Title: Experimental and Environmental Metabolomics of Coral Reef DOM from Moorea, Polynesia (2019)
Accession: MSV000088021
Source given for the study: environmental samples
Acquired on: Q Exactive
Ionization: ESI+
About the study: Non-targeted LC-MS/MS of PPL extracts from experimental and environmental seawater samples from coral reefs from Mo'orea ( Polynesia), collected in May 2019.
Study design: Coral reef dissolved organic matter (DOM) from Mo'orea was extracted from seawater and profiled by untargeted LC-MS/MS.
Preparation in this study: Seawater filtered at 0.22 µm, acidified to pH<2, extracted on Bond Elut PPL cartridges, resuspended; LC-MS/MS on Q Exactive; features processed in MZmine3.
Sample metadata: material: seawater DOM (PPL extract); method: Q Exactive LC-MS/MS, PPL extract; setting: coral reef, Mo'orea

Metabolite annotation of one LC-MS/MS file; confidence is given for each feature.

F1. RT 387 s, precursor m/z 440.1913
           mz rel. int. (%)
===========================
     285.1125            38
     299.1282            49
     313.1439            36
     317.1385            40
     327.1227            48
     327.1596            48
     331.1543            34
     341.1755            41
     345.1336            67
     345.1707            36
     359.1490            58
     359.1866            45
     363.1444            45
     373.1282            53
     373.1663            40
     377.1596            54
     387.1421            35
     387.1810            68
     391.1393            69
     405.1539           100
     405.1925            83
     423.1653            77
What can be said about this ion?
Likely formula C21H26O9 ([M+NH4]+, ion C21H30NO9+).

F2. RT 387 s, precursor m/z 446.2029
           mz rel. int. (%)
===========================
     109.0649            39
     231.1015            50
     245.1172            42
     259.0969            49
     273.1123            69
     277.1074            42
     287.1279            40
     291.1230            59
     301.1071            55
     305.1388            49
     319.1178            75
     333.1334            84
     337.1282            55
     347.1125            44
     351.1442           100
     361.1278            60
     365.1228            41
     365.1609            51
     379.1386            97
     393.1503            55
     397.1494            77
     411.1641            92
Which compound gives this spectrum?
Likely formula C20H28O10 ([M+NH4]+, ion C20H32NO10+).

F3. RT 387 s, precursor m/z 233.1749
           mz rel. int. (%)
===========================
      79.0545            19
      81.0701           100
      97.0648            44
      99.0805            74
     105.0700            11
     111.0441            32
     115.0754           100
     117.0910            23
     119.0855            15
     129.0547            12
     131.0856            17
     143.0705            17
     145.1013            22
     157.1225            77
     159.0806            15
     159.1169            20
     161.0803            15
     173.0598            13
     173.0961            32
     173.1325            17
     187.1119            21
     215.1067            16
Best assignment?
Ion formula C12H25O4+; adduct and structure open.

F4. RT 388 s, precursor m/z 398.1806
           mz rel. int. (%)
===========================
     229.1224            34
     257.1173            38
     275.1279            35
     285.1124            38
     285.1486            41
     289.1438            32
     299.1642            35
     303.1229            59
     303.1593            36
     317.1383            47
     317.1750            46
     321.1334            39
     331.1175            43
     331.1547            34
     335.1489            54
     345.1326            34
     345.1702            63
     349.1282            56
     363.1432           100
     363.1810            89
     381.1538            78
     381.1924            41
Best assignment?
Ion formula C19H28NO8+; adduct and structure open.

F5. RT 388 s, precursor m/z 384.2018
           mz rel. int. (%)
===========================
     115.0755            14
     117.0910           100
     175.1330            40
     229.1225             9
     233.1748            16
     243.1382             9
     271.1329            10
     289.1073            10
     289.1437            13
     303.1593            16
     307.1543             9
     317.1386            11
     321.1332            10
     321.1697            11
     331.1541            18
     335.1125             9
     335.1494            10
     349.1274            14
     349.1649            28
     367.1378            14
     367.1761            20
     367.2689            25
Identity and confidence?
Likely formula C19H26O7 ([M+NH4]+, ion C19H30NO7+).

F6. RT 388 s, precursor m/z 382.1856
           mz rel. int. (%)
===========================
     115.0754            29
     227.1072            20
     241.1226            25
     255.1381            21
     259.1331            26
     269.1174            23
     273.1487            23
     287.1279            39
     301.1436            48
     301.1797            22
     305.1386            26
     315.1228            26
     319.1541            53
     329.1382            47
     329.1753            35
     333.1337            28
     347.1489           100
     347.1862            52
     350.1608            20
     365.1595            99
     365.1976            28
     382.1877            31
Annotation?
Ion formula C19H28NO7+; adduct and structure open.

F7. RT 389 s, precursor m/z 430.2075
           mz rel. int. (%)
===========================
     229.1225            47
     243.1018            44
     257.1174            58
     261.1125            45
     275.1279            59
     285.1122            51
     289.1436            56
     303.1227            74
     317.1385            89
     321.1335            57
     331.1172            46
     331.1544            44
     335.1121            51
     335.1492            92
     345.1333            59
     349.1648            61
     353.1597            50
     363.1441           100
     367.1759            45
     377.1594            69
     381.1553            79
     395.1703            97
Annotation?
Likely formula C20H28O9 ([M+NH4]+, ion C20H32NO9+).

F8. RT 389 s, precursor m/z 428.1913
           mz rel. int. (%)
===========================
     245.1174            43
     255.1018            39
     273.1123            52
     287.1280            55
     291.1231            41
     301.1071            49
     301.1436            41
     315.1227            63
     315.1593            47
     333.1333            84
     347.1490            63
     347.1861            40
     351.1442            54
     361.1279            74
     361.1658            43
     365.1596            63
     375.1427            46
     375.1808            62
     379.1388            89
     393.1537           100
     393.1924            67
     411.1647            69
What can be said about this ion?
Likely formula C20H26O9 ([M+NH4]+, ion C20H30NO9+).

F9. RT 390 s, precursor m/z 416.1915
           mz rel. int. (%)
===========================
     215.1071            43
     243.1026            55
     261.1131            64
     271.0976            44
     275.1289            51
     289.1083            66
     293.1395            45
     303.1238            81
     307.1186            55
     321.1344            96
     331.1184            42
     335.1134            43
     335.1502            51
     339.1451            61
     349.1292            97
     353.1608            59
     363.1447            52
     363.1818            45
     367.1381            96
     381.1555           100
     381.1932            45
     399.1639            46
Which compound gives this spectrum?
Likely formula C19H26O9 ([M+NH4]+, ion C19H30NO9+).

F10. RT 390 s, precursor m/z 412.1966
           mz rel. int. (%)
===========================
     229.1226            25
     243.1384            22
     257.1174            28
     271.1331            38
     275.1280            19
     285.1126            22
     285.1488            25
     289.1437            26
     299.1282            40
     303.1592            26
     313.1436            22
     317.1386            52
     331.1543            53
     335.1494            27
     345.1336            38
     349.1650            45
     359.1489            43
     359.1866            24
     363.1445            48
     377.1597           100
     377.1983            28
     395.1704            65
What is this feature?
Likely formula C20H26O8 ([M+NH4]+, ion C20H30NO8+).

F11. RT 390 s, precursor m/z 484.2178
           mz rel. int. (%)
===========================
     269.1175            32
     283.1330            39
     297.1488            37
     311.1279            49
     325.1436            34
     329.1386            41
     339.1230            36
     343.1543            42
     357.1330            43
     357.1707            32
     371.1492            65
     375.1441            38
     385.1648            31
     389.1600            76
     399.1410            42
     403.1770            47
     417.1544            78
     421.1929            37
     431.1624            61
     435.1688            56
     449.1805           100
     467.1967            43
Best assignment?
Likely formula C23H30O10 ([M+NH4]+, ion C23H34NO10+).

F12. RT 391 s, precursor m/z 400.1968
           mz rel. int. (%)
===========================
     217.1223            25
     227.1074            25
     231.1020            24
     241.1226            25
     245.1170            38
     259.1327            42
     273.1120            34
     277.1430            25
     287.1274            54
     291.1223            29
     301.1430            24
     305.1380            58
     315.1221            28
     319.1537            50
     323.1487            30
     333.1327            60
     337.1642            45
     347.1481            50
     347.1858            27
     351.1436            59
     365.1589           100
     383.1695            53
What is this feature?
Likely formula C19H26O8 ([M+NH4]+, ion C19H30NO8+).

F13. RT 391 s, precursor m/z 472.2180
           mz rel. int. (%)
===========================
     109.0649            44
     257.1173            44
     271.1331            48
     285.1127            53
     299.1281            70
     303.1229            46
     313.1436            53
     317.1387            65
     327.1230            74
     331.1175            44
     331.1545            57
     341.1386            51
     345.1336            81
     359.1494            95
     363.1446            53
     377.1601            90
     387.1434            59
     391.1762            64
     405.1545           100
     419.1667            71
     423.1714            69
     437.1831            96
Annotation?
Likely formula C22H30O10 ([M+NH4]+, ion C22H34NO10+).

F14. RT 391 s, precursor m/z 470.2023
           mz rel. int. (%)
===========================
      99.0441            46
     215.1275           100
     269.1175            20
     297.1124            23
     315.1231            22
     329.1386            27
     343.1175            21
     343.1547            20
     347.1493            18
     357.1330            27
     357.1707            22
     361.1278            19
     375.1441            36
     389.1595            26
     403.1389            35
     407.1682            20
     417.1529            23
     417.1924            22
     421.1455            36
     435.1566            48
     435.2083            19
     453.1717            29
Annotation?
Likely formula C22H28O10 ([M+NH4]+, ion C22H32NO10+).

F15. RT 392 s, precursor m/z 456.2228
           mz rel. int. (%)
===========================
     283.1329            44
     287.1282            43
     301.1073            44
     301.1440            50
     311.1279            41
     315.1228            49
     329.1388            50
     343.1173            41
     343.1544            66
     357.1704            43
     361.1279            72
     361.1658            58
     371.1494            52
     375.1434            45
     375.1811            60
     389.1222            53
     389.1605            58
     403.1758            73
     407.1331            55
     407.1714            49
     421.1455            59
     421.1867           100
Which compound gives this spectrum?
Likely formula C22H30O9 ([M+NH4]+, ion C22H34NO9+).

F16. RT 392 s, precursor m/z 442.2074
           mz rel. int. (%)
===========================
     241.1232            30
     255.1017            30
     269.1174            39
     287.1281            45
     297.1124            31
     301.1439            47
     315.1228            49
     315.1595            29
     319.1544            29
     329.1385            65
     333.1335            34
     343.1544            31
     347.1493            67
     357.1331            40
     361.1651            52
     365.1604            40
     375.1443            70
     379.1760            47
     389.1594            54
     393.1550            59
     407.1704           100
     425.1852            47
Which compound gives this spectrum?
Likely formula C21H28O9 ([M+NH4]+, ion C21H32NO9+).

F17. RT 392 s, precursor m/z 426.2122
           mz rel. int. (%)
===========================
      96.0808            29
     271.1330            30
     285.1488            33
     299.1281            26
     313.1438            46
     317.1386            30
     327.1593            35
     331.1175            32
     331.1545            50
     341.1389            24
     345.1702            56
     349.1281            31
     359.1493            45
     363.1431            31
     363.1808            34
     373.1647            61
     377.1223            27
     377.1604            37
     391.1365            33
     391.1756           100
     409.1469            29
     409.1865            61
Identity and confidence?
Ion formula C21H32NO8+; adduct and structure open.

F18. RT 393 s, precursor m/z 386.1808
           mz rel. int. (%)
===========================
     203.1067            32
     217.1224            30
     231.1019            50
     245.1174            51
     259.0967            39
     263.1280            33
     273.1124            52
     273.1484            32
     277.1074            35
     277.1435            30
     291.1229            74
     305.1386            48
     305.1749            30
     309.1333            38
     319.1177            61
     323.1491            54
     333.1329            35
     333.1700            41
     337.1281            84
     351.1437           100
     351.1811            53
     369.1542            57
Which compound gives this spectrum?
Likely formula C18H24O8 ([M+NH4]+, ion C18H28NO8+).

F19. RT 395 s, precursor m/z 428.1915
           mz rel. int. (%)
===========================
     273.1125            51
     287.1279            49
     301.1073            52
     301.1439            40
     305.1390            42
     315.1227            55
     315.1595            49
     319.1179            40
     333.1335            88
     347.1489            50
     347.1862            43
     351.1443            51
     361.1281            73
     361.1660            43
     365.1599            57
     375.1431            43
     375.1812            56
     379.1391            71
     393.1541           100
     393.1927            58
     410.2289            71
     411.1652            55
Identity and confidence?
Likely formula C20H26O9 ([M+NH4]+, ion C20H30NO9+).

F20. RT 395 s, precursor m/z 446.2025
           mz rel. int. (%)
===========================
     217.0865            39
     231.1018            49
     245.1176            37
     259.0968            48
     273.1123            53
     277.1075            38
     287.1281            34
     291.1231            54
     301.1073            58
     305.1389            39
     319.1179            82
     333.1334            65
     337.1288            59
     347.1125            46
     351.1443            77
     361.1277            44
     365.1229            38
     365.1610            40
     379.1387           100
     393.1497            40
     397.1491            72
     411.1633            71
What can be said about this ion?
Likely formula C20H28O10 ([M+NH4]+, ion C20H32NO10+).
